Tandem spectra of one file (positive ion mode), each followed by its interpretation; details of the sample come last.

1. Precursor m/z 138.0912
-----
MZ=69.0338, ab=2;
MZ=70.0656, ab=1;
MZ=80.0493, ab=2;
MZ=94.0651, ab=46, assignment=C6H8N+ loss of C2H4O;
MZ=96.0443, ab=1;
MZ=100.0246, ab=2;
MZ=109.0052, ab=1;
MZ=110.0602, ab=7, assignment=C6H8NO+ loss of C2H4;
MZ=115.0240, ab=3;
MZ=119.0188, ab=2;
MZ=119.9874, ab=1;
MZ=121.0397, ab=3;
MZ=131.0189, ab=2;
MZ=133.0162, ab=11;
MZ=133.0346, ab=6;
MZ=138.0912, ab=100, assignment=C8H12NO+ precursor
-----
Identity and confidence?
Likely formula C8H11NO ([M+H]+, ion C8H12NO+). tR 0.3 min.

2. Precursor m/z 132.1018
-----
MZ=55.9349, ab=2;
MZ=58.0655, ab=1;
MZ=58.9538, ab=2;
MZ=69.0702, ab=7, assignment=C5H9+ loss of CH5NO2;
MZ=72.9374, ab=15;
MZ=73.0287, ab=1;
MZ=82.0137, ab=2;
MZ=86.0601, ab=1;
MZ=86.0965, ab=100, assignment=C5H12N+ loss of CH2O2;
MZ=90.0549, ab=1;
MZ=90.9032, ab=13;
MZ=90.9476, ab=8;
MZ=99.0032, ab=4;
MZ=100.0243, ab=14;
MZ=108.9137, ab=2;
MZ=108.9582, ab=2;
MZ=113.9635, ab=8;
MZ=114.0913, ab=1;
MZ=117.9903, ab=3;
MZ=118.0347, ab=5;
MZ=119.0186, ab=1;
MZ=122.0192, ab=6;
MZ=126.9244, ab=1;
MZ=132.1020, ab=15, assignment=C6H14NO2+ precursor
-----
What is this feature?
Likely formula C6H13NO2 ([M+H]+, ion C6H14NO2+). Likely class: Carboxylic acids and derivatives. tR 0.4 min.
Candidates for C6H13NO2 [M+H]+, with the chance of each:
Leucine, CC(C)CC(N)C(=O)O 0.47
Isoleucine, CCC(C)C(N)C(=O)O 0.10
none of these 0.43

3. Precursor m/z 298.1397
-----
MZ=50.0024, ab=1;
MZ=68.0499, ab=2, assignment=C4H6N+;
MZ=69.0575, ab=7;
MZ=70.0654, ab=14, assignment=C4H8N+;
MZ=72.0559, ab=5;
MZ=73.0637, ab=4;
MZ=90.0991, ab=1;
MZ=111.0794, ab=2;
MZ=112.0869, ab=12, assignment=C5H10N3+;
MZ=129.0901, ab=2, assignment=C7H13O2+;
MZ=130.0970, ab=2;
MZ=141.0544, ab=1;
MZ=155.0336, ab=1;
MZ=164.0702, ab=1;
MZ=169.0495, ab=2, assignment=C8H9O4+;
MZ=178.0856, ab=4, assignment=C10H12NO2+;
MZ=179.0705, ab=2, assignment=C10H11O3+;
MZ=181.0858, ab=1;
MZ=188.0703, ab=3, assignment=C11H10NO2+;
MZ=192.0653, ab=3, assignment=C10H10NO3+;
MZ=196.0969, ab=1;
MZ=206.0810, ab=31, assignment=C11H12NO3+ loss of C2H8N2O2;
MZ=207.0648, ab=1;
MZ=209.0807, ab=3, assignment=C11H13O4+ loss of C2H7N3O;
MZ=210.2405, ab=1;
MZ=224.0915, ab=43, assignment=C11H14NO4+ loss of C2H6N2O;
MZ=230.0916, ab=2, assignment=C12H12N3O2+ loss of CH8O3;
MZ=238.1074, ab=3, assignment=C12H16NO4+ loss of CH4N2O;
MZ=248.1028, ab=6, assignment=C12H14N3O3+ loss of CH6O2;
MZ=266.1127, ab=5, assignment=C12H16N3O4+ loss of CH4O;
MZ=280.1286, ab=3, assignment=C13H18N3O4+ loss of H2O;
MZ=298.1395, ab=100, assignment=C13H20N3O5+ precursor
-----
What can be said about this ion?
The ion is C13H20N3O5+. tR 0.4 min.

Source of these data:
Source given for the study: environmental samples
Acquired on: Q Exactive
Preparation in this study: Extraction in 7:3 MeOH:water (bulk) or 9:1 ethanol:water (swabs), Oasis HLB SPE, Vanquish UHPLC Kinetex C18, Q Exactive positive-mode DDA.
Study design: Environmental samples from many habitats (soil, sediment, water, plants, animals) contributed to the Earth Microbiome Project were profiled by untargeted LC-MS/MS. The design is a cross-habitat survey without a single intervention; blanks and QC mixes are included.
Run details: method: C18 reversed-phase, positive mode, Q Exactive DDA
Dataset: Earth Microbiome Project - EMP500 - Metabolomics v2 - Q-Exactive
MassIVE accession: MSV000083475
